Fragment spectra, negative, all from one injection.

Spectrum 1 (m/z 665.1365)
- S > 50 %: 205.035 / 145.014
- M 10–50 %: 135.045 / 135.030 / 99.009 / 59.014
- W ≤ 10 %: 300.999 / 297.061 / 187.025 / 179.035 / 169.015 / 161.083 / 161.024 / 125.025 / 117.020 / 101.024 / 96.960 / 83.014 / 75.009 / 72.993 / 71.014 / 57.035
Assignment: Ion formula probably C29H29O18-. (p = 0.58). CE 27.5.
Peaks: 59.014 C2H3O2- | 75.009 C2H3O3- | 83.014 C4H3O2- | 99.009 C4H3O3- | 101.024 C4H5O3- | 117.020 C4H5O4- | 135.030 C4H7O5- | 135.045 C8H7O2- | 145.014 C5H5O5- | 169.015 C7H5O5- | 179.035 C9H7O4- | 187.025 C7H7O6- | 205.035 C7H9O7- | 297.061 C13H13O8-

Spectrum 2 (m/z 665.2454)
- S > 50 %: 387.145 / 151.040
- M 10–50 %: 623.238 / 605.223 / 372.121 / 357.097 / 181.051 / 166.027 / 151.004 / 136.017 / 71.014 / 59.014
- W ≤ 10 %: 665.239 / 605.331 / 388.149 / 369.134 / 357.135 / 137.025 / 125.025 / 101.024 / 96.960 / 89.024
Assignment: Ion formula C32H41O15-; adduct and structure open. Class: Lignan glycosides. (p = 1.00). CE 27.5.
Peaks: 59.014 C2H3O2- | 71.014 C3H3O2- | 89.024 C3H5O3- | 101.024 C4H5O3- | 125.025 C6H5O3- | 136.017 C7H4O3-• | 137.025 C7H5O3- | 151.040 C8H7O3- | 166.027 C8H6O4-• | 181.051 C9H9O4- | 357.097 C19H17O7- | 357.135 C20H21O6- | 369.134 C21H21O6- | 372.121 C20H20O7-• | 387.145 C21H23O7- | 605.223 C30H37O13- (C2H4O2 lost) | 623.238 C30H39O14- (C2H2O lost) | 665.239 C32H41O15- precursor

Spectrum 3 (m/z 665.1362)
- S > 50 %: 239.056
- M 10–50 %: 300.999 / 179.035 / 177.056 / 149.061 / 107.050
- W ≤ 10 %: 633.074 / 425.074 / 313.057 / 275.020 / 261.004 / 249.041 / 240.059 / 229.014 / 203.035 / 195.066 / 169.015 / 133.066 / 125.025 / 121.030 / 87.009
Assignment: Ion formula probably C29H29O18-. (p = 0.58). CE 27.5.
Peaks: 107.050 C7H7O- | 125.025 C6H5O3- | 133.066 C9H9O- | 149.061 C9H9O2- | 169.015 C7H5O5- | 177.056 C10H9O3- | 179.035 C9H7O4- | 239.056 C11H11O6- | 275.020 C13H7O7- | 425.074 C18H17O12-

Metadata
Source given for the study: Stachyurus yunnanensis
Mass spectrometer: Q Exactive
Title: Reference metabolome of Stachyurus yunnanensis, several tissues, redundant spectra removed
